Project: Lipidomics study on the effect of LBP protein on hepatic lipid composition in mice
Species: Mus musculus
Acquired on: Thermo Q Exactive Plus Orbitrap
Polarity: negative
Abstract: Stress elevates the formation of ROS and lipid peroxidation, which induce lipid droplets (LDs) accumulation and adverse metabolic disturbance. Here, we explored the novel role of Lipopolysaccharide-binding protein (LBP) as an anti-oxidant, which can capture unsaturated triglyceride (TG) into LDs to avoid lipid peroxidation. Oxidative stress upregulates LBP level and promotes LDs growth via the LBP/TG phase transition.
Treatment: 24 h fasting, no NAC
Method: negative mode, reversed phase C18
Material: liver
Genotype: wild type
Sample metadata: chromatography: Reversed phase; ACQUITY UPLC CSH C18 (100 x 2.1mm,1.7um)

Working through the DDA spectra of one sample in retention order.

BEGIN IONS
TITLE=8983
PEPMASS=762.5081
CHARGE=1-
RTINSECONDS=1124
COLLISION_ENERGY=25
762.5110 55 precursor
719.7854 8
561.6494 10
452.2764 23
336.1262 8
332.0446 7
327.2324 100 C22H31O2-
301.2244 15
283.2432 55 C21H31-
255.2328 76 C16H31O2-
229.1959 12 C17H25-
227.0880 12
217.0822 7
208.7946 7
END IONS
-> Likely formula C43H74NO8P ([M-H]-, ion C43H73NO8P-). Class: Glycerophospholipids. Estimated probability 0.97.

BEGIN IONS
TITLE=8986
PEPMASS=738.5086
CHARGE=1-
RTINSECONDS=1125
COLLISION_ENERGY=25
738.5095 34 precursor
437.1207 12
393.3178 12
303.2332 100 C20H31O2-
255.2329 39 C16H31O2-
229.0789 21
172.7953 11
110.9463 12
92.1056 10
END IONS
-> Likely formula C41H74NO8P ([M-H]-, ion C41H73NO8P-). Class: Glycerophospholipids. Estimated probability 0.95.

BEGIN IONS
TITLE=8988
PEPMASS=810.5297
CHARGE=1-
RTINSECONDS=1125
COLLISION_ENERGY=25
450.2782 32 C25H41NO4P-
419.2573 31 C21H40O6P-
283.2642 100 C18H35O2-
228.1181 61
138.9045 31
END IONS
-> Ion formula C44H77NO10P-; adduct and structure open. Class: Glycerophospholipids. Estimated probability 0.90.

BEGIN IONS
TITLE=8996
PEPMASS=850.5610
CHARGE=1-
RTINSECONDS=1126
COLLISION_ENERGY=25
790.5382 100 C45H77NO8P- loss of C2H4O2
542.5870 12
502.4121 12 C28H56NO6-
478.7578 11
446.4923 13
327.2323 100 C22H31O2-
283.2430 34 C21H31-
255.2319 48 C16H31O2-
END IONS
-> Head-group and chain ions give phosphatidylcholine: PC 16:0_22:6, C46H80NO8P, [M+HCOO]-.

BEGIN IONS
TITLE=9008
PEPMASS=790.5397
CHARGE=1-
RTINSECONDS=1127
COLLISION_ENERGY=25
790.5441 48 precursor
480.3113 18 C30H42NO4-
327.2332 100 C22H31O2-
317.0699 10
283.2648 54 C18H35O2-
283.2372 21
255.2321 14 C16H31O2-
238.2322 11
235.7996 10
149.1155 11
119.0776 9
END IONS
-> Likely formula C45H78NO8P ([M-H]-, ion C45H77NO8P-). Class: Glycerophospholipids. Estimated probability 0.95.

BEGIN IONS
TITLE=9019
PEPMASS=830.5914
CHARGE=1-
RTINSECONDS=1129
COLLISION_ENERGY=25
770.5717 61 C43H81NO8P- loss of C2H4O2
762.5079 12
325.3419 9
301.2277 30
283.2640 28 C18H35O2-
279.2331 100 C18H31O2-
END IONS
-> Level 3: PC 18:0_18:2 | C44H84NO8P | [M+HCOO]-.

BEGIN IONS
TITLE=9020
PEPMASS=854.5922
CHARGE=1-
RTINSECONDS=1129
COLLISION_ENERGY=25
794.5677 44 C45H81NO8P- loss of C2H4O2
578.3984 11 C33H57NO5P-
514.4811 14
473.3758 12 C27H54O4P-
303.2324 100 C20H31O2-
301.2266 39
283.2624 26
192.1045 11
179.9552 12
122.0043 14
END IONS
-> Lipid: PC 18:0_20:4 (C46H84NO8P, [M+HCOO]-).

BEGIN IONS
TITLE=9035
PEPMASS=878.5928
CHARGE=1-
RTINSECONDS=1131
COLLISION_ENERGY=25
818.5694 79 C47H81NO8P- loss of C2H4O2
585.5716 37
327.2333 100 C22H31O2-
323.8195 32
283.2650 44 C18H35O2-
171.9253 28
END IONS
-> Level 3: PC 18:0_22:6 | C48H84NO8P | [M+HCOO]-.

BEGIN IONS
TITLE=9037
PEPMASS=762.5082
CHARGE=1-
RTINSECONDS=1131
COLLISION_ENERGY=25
762.5096 54 precursor
634.6657 6
537.8185 6
531.5076 6
461.4256 6
452.2766 16 C21H43NO7P-
327.2325 100 C22H31O2-
283.2434 44 C21H31-
255.2329 70 C16H31O2-
229.7859 7
192.0386 7
170.8857 7
END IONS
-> Likely formula C43H74NO8P ([M-H]-, ion C43H73NO8P-). Class: Glycerophospholipids. Estimated probability 0.98.

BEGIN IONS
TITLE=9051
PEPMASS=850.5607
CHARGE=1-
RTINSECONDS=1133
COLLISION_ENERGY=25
790.5391 100 C45H77NO8P- loss of C2H4O2
739.7788 12
344.0843 11
334.9536 11
327.2333 96 C22H31O2-
301.2238 20
283.2432 21 C21H31-
255.2326 69 C16H31O2-
227.0955 22 C14H13NO2-•
143.1852 10
120.1383 10
END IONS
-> Fragments are those of a phosphatidylcholine. Mass fits PC 16:0_22:6, C46H80NO8P, as [M+HCOO]-.

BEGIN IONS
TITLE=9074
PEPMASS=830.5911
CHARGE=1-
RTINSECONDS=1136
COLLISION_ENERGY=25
770.5690 64 C43H81NO8P- loss of C2H4O2
283.2639 34 C18H35O2-
279.2321 100 C18H31O2-
178.8034 11
175.8383 11
138.0910 14
END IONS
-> Fragments are those of a phosphatidylcholine. Mass fits PC 18:0_18:2, C44H84NO8P, as [M+HCOO]-. Double-bond positions are not determined.

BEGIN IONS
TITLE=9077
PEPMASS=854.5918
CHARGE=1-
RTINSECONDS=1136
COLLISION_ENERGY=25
815.6209 12
794.5687 57 C45H81NO8P- loss of C2H4O2
303.2329 100 C20H31O2-
301.2256 22
283.2639 33 C18H35O2-
274.0078 11
263.0293 13
226.7388 24
202.1850 12
197.7990 13
158.9346 11
95.1286 10
82.1108 12
END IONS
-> phosphatidylcholine; PC 18:0_20:4; C46H84NO8P; [M+HCOO]-.
